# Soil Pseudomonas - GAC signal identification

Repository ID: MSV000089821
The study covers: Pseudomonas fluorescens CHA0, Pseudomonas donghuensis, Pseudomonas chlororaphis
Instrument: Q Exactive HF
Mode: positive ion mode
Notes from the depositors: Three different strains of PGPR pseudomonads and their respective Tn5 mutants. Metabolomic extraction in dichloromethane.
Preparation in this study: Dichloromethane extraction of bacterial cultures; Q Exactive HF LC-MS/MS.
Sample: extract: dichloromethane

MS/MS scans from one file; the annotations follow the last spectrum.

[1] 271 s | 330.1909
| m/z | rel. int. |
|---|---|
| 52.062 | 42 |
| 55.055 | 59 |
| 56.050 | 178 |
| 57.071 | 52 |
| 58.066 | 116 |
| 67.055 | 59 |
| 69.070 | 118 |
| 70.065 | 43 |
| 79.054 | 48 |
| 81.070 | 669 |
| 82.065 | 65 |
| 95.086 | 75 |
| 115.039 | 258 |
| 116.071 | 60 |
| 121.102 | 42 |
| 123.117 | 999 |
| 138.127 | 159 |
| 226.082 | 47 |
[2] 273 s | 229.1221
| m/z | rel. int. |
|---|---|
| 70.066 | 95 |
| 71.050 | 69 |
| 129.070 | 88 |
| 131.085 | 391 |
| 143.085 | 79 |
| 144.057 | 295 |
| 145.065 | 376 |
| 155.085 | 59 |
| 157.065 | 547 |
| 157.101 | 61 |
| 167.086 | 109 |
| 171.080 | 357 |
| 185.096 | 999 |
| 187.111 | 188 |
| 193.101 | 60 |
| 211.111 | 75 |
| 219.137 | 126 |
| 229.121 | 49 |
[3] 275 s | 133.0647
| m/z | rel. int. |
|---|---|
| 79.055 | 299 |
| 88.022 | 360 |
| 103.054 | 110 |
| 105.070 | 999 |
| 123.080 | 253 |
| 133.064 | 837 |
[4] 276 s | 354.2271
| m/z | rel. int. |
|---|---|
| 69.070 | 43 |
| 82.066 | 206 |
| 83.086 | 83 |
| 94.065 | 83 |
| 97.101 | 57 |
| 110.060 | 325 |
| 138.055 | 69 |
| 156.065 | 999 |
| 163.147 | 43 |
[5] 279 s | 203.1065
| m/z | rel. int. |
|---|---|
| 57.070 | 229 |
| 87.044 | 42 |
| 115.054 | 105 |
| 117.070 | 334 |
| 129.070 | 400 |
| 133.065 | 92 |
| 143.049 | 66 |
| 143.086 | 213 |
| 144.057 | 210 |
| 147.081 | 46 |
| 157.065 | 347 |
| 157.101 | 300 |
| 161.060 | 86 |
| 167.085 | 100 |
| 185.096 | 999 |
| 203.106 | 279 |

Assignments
1 (330.1909): Ion C16H28NO6+, likely [M+H]+ of C16H27NO6; structure open.
Assigned peaks: 138.127 C9H16N+; 123.117 C9H15+; 121.102 C9H13+; 116.071 C5H10NO2+; 115.039 C5H7O3+; 95.086 C7H11+; 82.065 C5H8N+; 81.070 C6H9+; 79.054 C6H7+; 70.065 C4H8N+; 69.070 C5H9+; 67.055 C5H7+; 58.066 C3H8N+; 57.071 C4H9+; 56.050 C3H6N+; 55.055 C4H7+
2 (229.1221): Composition C15H17O2+; not identified further.
Assigned peaks: 229.121 precursor; 211.111 C15H15O+ (H2O lost); 193.101 C15H13+ (2 H2O lost); 187.111 C13H15O+ (C2H2O lost); 185.096 C13H13O+ (C2H4O lost); 171.080 C12H11O+ (C3H6O lost); 167.086 C13H11+ (C2H6O2 lost); 157.101 C12H13+ (C3H4O2 lost); 157.065 C11H9O+ (C4H8O lost); 155.085 C12H11+ (C3H6O2 lost); 145.065 C10H9O+ (C5H8O lost); 144.057 C10H8O+•; 143.085 C11H11+ (C4H6O2 lost); 131.085 C10H11+ (C5H6O2 lost); 129.070 C10H9+; 71.050 C4H7O+
3 (133.0647): Composition C9H9O+; not identified further. Class: Benzene and substituted derivatives.
Assigned peaks: 133.064 precursor; 105.070 C8H9+ (CO lost); 103.054 C8H7+ (CH2O lost); 79.055 C6H7+ (C3H2O lost)
4 (354.2271): Composition C19H32NO5+; not identified further.
Assigned peaks: 156.065 C7H10NO3+; 138.055 C7H8NO2+; 110.060 C6H8NO+; 97.101 C7H13+; 94.065 C6H8N+; 83.086 C6H11+; 82.066 C5H8N+; 69.070 C5H9+
5 (203.1065): Composition C13H15O2+; not identified further.
Assigned peaks: 203.106 precursor; 185.096 C13H13O+ (H2O lost); 167.085 C13H11+ (2 H2O lost); 161.060 C10H9O2+ (C3H6 lost); 157.101 C12H13+ (CH2O2 lost); 157.065 C11H9O+ (C2H6O lost); 147.081 C10H11O+ (C3H4O lost); 144.057 C10H8O+•; 143.086 C11H11+ (C2H4O2 lost); 143.049 C10H7O+ (C3H8O lost); 133.065 C9H9O+ (C4H6O lost); 129.070 C10H9+ (C3H6O2 lost); 117.070 C9H9+ (C4H6O2 lost); 115.054 C9H7+ (C4H8O2 lost); 87.044 C4H7O2+; 57.070 C4H9+
